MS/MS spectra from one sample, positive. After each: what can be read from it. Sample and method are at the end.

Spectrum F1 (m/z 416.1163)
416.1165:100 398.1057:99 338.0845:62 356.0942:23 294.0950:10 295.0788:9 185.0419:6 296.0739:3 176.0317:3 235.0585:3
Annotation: Likely formula C15H23NO11 ([M+Na]+, ion C15H23NNaO11+). Retention time: 2.4 min.
Ranked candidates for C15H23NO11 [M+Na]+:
- CC(=O)NC1C(O)CC(O)(C(=O)O)OC1C(O)C(COC(C)=O)OC(C)=O 11%
- CC(=O)NC1C(O)CC(O)(C(=O)O)OC1C(OC(C)=O)C(O)COC(C)=O 10%
- something else 79%

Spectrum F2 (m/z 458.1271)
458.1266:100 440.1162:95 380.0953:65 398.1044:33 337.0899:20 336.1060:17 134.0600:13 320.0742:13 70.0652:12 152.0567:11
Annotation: Likely formula C17H25NO12 ([M+Na]+, ion C17H25NNaO12+). Retention time: 2.3 min.
Ranked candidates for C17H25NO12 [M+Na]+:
- CC(=O)NC1C(OC(C)=O)CC(O)(C(=O)O)OC1C(O)C(COC(C)=O)OC(C)=O 11%
- CC(=O)NC1C(OC(C)=O)CC(O)(C(=O)O)OC1C(OC(C)=O)C(O)COC(C)=O 7%
- CC(=O)NC1C(O)CC(O)(C(=O)O)OC1C(OC(C)=O)C(COC(C)=O)OC(C)=O 6%
- something else 76%

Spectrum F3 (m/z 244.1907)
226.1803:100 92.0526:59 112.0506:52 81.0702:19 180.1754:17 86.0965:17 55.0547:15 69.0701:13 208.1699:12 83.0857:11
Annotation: Likely formula C13H25NO3 ([M+H]+, ion C13H26NO3+). Retention time: 2.6 min.
Ranked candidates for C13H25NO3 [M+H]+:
- 13-amino-13-oxotridecanoic acid, NC(=O)CCCCCCCCCCCC(=O)O (in silico) 8%
- N-Undecanoylglycine, CCCCCCCCCCC(=O)NCC(=O)O 4%
- something else 88%

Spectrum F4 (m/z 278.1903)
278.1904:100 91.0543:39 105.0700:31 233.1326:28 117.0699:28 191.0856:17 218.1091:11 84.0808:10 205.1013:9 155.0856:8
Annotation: [M+H]+ of Amitriptyline (C20H23N); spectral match. CN(C)CCC=C1c2ccccc2CCc2ccccc21. Retention time: 2.6 min.

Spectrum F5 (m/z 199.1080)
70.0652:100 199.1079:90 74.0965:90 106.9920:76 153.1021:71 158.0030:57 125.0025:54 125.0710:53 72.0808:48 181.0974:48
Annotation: Ion formula C9H15N2O3+; adduct and structure open. Retention time: 2.4 min.
Ranked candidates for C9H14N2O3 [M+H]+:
- O=C1NC(CCO)C(=O)N2CCCC12 13%
- CN1C(=O)C2CCCN2C(=O)C1(C)O 9%
- something else 78%

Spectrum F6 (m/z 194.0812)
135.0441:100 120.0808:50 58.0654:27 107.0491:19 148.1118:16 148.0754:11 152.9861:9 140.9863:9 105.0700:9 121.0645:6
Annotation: Likely formula C10H11NO3 ([M+H]+, ion C10H12NO3+). Retention time: 2.3 min.
Ranked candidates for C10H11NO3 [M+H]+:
- N-Formyl-phenylalanine, O=CNC(Cc1ccccc1)C(=O)O 21%
- Phenylacetylglycine, O=C(O)CNC(=O)Cc1ccccc1 4%
- something else 75%

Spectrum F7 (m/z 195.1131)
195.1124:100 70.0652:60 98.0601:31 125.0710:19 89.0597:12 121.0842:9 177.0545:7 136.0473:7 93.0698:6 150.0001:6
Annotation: Ion formula C10H15N2O2+; adduct and structure open. Likely class: Carboxylic acids and derivatives. Retention time: 2.6 min.

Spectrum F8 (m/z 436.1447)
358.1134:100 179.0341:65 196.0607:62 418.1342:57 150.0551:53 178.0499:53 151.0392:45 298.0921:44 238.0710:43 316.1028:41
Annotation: Ion formula C17H26NO12+; adduct and structure open. Retention time: 2.6 min.

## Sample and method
Acquired on: Q Exactive
This injection: run type: blank; method: C8 reverse phase, positive mode, Q Exactive ddMS2
Data set: Mice GIMap Small-Intestine Positive
